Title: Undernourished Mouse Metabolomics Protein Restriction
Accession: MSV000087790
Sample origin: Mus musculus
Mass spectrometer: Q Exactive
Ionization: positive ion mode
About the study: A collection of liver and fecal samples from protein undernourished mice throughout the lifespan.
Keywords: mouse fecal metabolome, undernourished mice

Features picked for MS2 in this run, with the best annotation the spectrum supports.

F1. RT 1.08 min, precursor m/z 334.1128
strong (>30%): 179.0338 [C9H7O4+] 316.1023 [C13H18NO8+] 151.0389 [C8H7O3+] 196.0604 [C9H10NO4+] 150.0547 [C8H8NO2+] 182.0445 [C8H8NO4+] 60.0446 [C2H6NO+]
medium (5-30%): 334.1134 [precursor] 136.0393 [C7H6NO2+] 121.0281 [C7H5O2+] 238.0704 [C11H12NO5+] 178.0498 [C9H8NO3+] 72.0807 [C4H10N+] 122.0598 [C7H8NO+] 123.0439 [C7H7O2+] 81.0333 [C5H5O+] 159.1125 197.0445 [C9H9O5+] 107.0489 [C7H7O+] 134.0599 [C8H8NO+] 298.0928 [C13H16NO7+] 86.0963 [C5H12N+]
Call: The ion is C13H20NO9+.
Ranked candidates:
- 5-N-Acetyl-9-O-acetyl-2-deoxy-2,3-didehydro-neuraminic acid, CC(=O)NC1C(O)C=C(C(=O)O)OC1C(O)C(O)COC(C)=O as [M+H]+: 16%
- N-Acetyl-9-O-acetylneuraminic acid, CC(=O)NC1C(O)CC(O)(C(=O)O)OC1C(O)C(O)COC(C)=O as [M+H-H2O]+: 10%
- CC(=O)NC1C(O)CC2(OC(C)=O)OC1C(C(O)CO)OC2=O as [M+H]+: 5%
- CC(=O)NC1C(O)CC2(O)OC1C(C(O)COC(C)=O)OC2=O as [M+H]+: 3%
- other: 66%

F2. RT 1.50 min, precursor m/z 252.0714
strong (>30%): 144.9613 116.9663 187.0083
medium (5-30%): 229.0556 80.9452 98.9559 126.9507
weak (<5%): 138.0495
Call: Not annotated.

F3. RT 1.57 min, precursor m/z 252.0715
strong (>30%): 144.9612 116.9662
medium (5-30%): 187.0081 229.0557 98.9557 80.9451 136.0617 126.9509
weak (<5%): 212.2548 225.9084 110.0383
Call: Not annotated.

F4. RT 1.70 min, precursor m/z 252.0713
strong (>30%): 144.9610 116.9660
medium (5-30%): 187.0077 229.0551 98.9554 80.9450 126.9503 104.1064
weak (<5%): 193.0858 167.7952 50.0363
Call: No confident match or formula.

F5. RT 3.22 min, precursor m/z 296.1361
strong (>30%): 99.0806 [C6H11O+] 85.0286 [C4H5O2+] 81.0700 [C6H9+] 164.0934 [C7H10N5+] 145.0498 [C6H9O4+]
medium (5-30%): 86.0965 [C5H12N+] 296.1358 [precursor] 127.0392 [C6H7O3+] 97.0286 [C5H5O2+] 163.0606 279.1448 69.0337 [C4H5O+] 61.0287 [C2H5O2+] 120.0810 [C8H10N+] 81.0337 [C5H5O+] 109.0283 [C6H5O2+] 57.0338 [C3H5O+] 87.0998 84.0444 [C4H6NO+]
weak (<5%): 91.0392 [C3H7O3+] 243.1230 79.0543
Call: Formula only (level 4): C12H17N5O4, [M+H]+.

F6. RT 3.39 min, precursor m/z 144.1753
strong (>30%): 144.1749 [precursor]
medium (5-30%): 102.1279 [C6H16N+] 57.0702 [C4H9+] 88.1122 [C5H14N+] 121.9664 84.9598
weak (<5%): 116.9721 98.0600 100.0757 62.9292 128.0710 88.0397 98.0966 127.0937 81.0699 71.0493 116.1068 55.0545 [C4H7+]
Call: Ion C9H22N+, likely [M+H]+ of C9H21N; structure open.
Ranked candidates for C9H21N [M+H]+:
- Tripropylamine, CCCN(CCC)CCC: 47%
- N-butyl-N-methylbutan-1-amine, CCCCN(C)CCCC: 5%
- other: 48%

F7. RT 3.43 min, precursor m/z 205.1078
strong (>30%): 123.0807 [C8H11O+] 95.0856 [C7H11+] 149.0234
medium (5-30%): 81.0700 [C6H9+] 151.0750 [C9H11O2+] 169.0861 [C9H13O3+] 79.0542 [C6H7+] 187.0970 [C9H15O4+] 146.0605 105.0697 [C8H9+] 163.9402 188.0711 141.0912 [C8H13O2+] 118.0651 67.0544 [C5H7+] 55.9348 128.9511 127.0987 110.0686
weak (<5%): 55.0183 [C3H3O+]
Call: Ion C9H17O5+, likely [M+H]+ of C9H16O5; structure open.
Ranked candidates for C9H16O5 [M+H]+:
- 4-hydroxynonanedioic acid, O=C(O)CCCCC(O)CCC(=O)O: 15%
- 3-hydroxynonanedioic acid, O=C(O)CCCCCC(O)CC(=O)O (in silico): 8%
- 2-hydroxynonanedioic acid, O=C(O)CCCCCCC(O)C(=O)O: 7%
- other: 70%

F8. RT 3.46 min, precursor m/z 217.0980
strong (>30%): 217.0975 [precursor] 69.0450 [C3H5N2+] 86.0965 103.0545 [C8H7+] 107.0495 [C7H7O+]
medium (5-30%): 131.0494 [C9H7O+] 79.0544 [C6H7+]
weak (<5%): 105.0700 [C8H9+] 135.0807 [C9H11O+] 72.0811 69.0698 [C5H9+] 128.9798 93.0704 [C7H9+] 149.0595 [C9H9O2+] 153.0914 148.1566 119.0857 [C9H11+] 93.0355
Call: The ion is C12H13N2O2+.

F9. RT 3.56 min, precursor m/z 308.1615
strong (>30%): 120.0810 [C8H10N+] 166.0866 [C9H12NO2+] 115.0868 [C5H11N2O+] 143.0819 [C6H11N2O2+]
medium (5-30%): 86.0965 [C5H12N+] 237.1249 70.0652 [C4H8N+] 281.3446 127.0758 [C7H11O2+]
weak (<5%): 227.1281 [C12H19O4+] 147.0588 246.2705 209.1152 83.9532 83.0492
Call: Ion C15H22N3O4+, likely [M+H]+ of C15H21N3O4; structure open.

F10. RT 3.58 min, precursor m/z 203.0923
strong (>30%): 139.0757 [C8H11O2+] 167.0705 [C9H11O3+]
medium (5-30%): 93.0700 [C7H9+] 111.0806 [C7H11O+] 83.0856 [C6H11+] 55.0182 [C3H3O+] 121.0649 [C8H9O+] 97.0648 [C6H9O+]
weak (<5%): 79.0544 [C6H7+] 55.0546 148.9766 86.0965 95.0856 88.8652
Call: Ion C9H15O5+, likely [M+H]+ of C9H14O5; structure open.

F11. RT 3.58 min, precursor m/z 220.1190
strong (>30%): 139.0756 [C8H11O2+] 167.0706 [C9H11O3+]
medium (5-30%): 111.0806 [C7H11O+] 185.0810 [C9H13O4+] 93.0700 [C7H9+] 55.0182 [C3H3O+] 121.0651 [C8H9O+] 83.0856 [C6H11+]
Call: Ion C9H18NO5+, likely [M+NH4]+ of C9H14O5; structure open.
Ranked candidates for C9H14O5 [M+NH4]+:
- 5-oxononanedioic acid, O=C(O)CCCC(=O)CCCC(=O)O: 6%
- 4-oxononanedioic acid, O=C(O)CCCCC(=O)CCC(=O)O: 5%
- other: 89%

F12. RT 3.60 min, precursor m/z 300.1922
strong (>30%): 70.0653 [C4H8N+] 116.0709 [C5H10NO2+] 86.0966 [C5H12N+]
medium (5-30%): 169.0975 [C8H13N2O2+] 157.1336 [C8H17N2O+] 141.1025 [C7H13N2O+] 283.1744 300.1934 [precursor] 89.0596
weak (<5%): 133.0864 185.1289 [C9H17N2O2+] 229.1540 255.0958 70.8927
Call: Ion C14H26N3O4+, likely [M+H]+ of C14H25N3O4; structure open. Likely class: Carboxylic acids and derivatives.
Ranked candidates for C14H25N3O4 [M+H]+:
- Ala-Ile-Pro, CCC(C)C(NC(=O)C(C)N)C(=O)N1CCCC1C(=O)O: 21%
- Ala-Leu-Pro, CC(C)CC(NC(=O)C(C)N)C(=O)N1CCCC1C(=O)O: 7%
- other: 72%

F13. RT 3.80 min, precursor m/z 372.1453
strong (>30%): 372.1447 [precursor] 354.1334 [C20H20NO5+] 107.0492 [C7H7O+] 283.0607 [C16H11O5+]
medium (5-30%): 319.0968 [C20H15O4+] 336.1224 [C20H18NO4+] 110.0716 70.0652 [C4H8N+] 337.1083 [C20H17O5+] 86.0966 [C5H12N+] 84.0810 [C5H10N+] 307.0974 [C19H15O4+] 309.1125 [C19H17O4+] 56.0498 [C3H6N+] 72.0809 [C4H10N+] 165.0181 [C8H5O4+] 126.9316
weak (<5%): 252.2511 289.2093 176.0211 113.0023
Call: Ion C20H22NO6+, likely [M+H]+ of C20H21NO6; structure open.
Ranked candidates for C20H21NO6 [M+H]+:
- O=C1c2c(cc(O)c(C3CCCCN3)c2O)OC(c2ccc(O)cc2)C1O (in silico): 18%
- other: 82%

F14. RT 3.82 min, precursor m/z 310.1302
strong (>30%): 275.0916 [C15H15O5+] 233.0814 [C13H13O4+] 257.0812 [C15H13O4+] 215.0706 [C13H11O3+] 173.0601 [C11H9O2+]
medium (5-30%): 293.1023 [C15H17O6+] 229.0868 [C14H13O3+] 145.0652 [C10H9O+] 274.0920 121.0286 [C7H5O2+] 81.0698 [C6H9+] 97.0652 [C6H9O+] 167.0335 [C8H7O4+] 130.0860 197.0451 [C9H9O5+] 195.1398 193.7691 179.0333 [C9H7O4+] 262.2597 192.7866 78.9202 74.0451
Call: Ion C15H20NO6+, likely [M+NH4]+ of C15H16O6; structure open.

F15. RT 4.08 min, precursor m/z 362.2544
strong (>30%): 60.0447 [C2H6NO+] 70.0652 [C4H8N+]
medium (5-30%): 99.0807 [C6H11O+] 81.0699 [C6H9+] 362.2532 [precursor] 120.0809 [C8H10N+] 263.1392 86.0965 [C5H12N+] 72.0809 [C4H10N+] 116.0705 [C5H10NO2+] 232.1545 [C11H22NO4+] 197.1286
weak (<5%): 158.1177 [C8H16NO2+] 123.0804 [C8H11O+] 196.1334 [C11H18NO2+] 93.0699 [C7H9+] 309.2044 113.0963 169.1339 344.2428 84.0808 247.1449
Call: Level 4: C18H35NO6 | [M+H]+.

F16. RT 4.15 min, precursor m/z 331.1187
strong (>30%): 149.0600 [C9H9O2+] 123.0442 [C7H7O2+]
medium (5-30%): 313.1073 [C18H17O5+] 161.0602 [C10H9O2+] 165.0552 [C9H9O3+] 295.0966 [C18H15O4+] 121.0648 [C8H9O+] 68.9971 [C3HO2+] 81.0699 [C6H9+] 91.0544 [C7H7+]
weak (<5%): 169.0865 [C9H13O3+] 331.1168 [precursor] 137.0229 [C7H5O3+] 107.0493 93.0700 109.0650 283.0970 191.0695 86.0965 175.0759 167.1637 97.9993
Call: Ion C18H19O6+, likely [M+H]+ of C18H18O6; structure open. Likely class: Furanoid lignans.
Ranked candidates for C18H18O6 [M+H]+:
- 3,4-bis[(3,4-dihydroxyphenyl)methyl]oxolan-2-one, O=C1OCC(Cc2ccc(O)c(O)c2)C1Cc1ccc(O)c(O)c1: 13%
- O=C1OCC(Cc2cc(O)cc(O)c2)C1Cc1cc(O)cc(O)c1 (in silico): 6%
- other: 81%

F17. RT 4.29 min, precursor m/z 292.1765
strong (>30%): 239.1280 [C13H19O4+] 221.1179 [C13H17O3+]
medium (5-30%): 173.1173 [C9H17O3+] 147.1169 [C11H15+] 131.0704 [C6H11O3+] 67.0545 [C5H7+] 109.1014 [C8H13+] 81.0701 [C6H9+] 109.0652 [C7H9O+] 169.0864 97.0650 [C6H9O+] 193.1230 [C12H17O2+] 59.0494 [C3H7O+] 257.1391 [C13H21O5+] 55.0546 [C4H7+] 125.0963 [C8H13O+] 175.1114 [C12H15O+] 79.0542 [C6H7+] 107.0492 [C7H7O+] 229.1427 111.0440 [C6H7O2+] 155.1069 [C9H15O2+]
Call: Ion C13H26NO6+, likely [M+NH4]+ of C13H22O6; structure open.

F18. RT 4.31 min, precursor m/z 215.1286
strong (>30%): 215.1280 [precursor] 133.1014 [C10H13+] 95.0856 [C7H11+] 151.1120 [C10H15O+] 67.0544 [C5H7+]
medium (5-30%): 109.1015 [C8H13+] 91.0543 [C7H7+] 105.0700 [C8H9+] 161.0963 [C11H13O+] 107.0856 [C8H11+] 57.0339 [C3H5O+] 103.0390 81.0699 [C6H9+] 79.0544 [C6H7+] 159.1020 55.0182 [C3H3O+] 93.0700 [C7H9+] 179.1066 [C11H15O2+] 119.0858 [C9H11+] 55.0546 [C4H7+] 143.0854 [C11H11+] 95.0491 [C6H7O+]
Call: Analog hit: FA 12:2;O2 | [M+H]+ | delta -14.0157 | -CH2. Ion C11H19O4+, neutral C11H18O4. Likely change: one CH2 fewer (demethylated form or lower homolog). The link is tentative.

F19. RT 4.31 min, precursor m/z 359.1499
strong (>30%): 137.0600 [C8H9O2+] 91.0544 [C7H7+]
medium (5-30%): 161.0599 [C10H9O2+] 131.0494 [C9H7O+] 119.0491 [C8H7O+] 149.0601 [C9H9O2+] 175.0757 [C11H11O2+] 187.0753 [C12H11O2+] 147.0447 [C9H7O2+] 179.0701 [C10H11O3+] 105.0699 [C8H9+] 109.0649 [C7H9O+] 205.0852 151.0752 [C9H11O2+] 107.0496 [C7H7O+] 81.0698 [C6H9+] 193.0124 95.0497 [C6H7O+] 148.0519 103.0543 [C8H7+] 72.0808 93.0703 [C7H9+]
Call: The ion is C20H23O6+.

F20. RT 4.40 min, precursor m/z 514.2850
strong (>30%): 126.0221 [C2H8NO3S+] 335.2373 [C24H31O+] 208.0642 [C7H14NO4S+] 460.2523 [C26H38NO4S+]
medium (5-30%): 86.0965 [C5H12N+] 478.2607 55.0547 [C4H7+] 95.0857 [C7H11+] 93.0699 [C7H9+] 211.1484 [C16H19+] 353.2465 157.1007 [C12H13+] 70.0653 [C4H8N+] 253.1600 [C18H21O+] 209.1333 [C16H17+] 143.0857 [C11H11+] 155.0864 [C12H11+] 317.2258 [C24H29+] 225.1643 [C17H21+] 207.1181 [C16H15+] 452.1743 81.0698 [C6H9+]
Call: The ion is C26H44NO7S+.
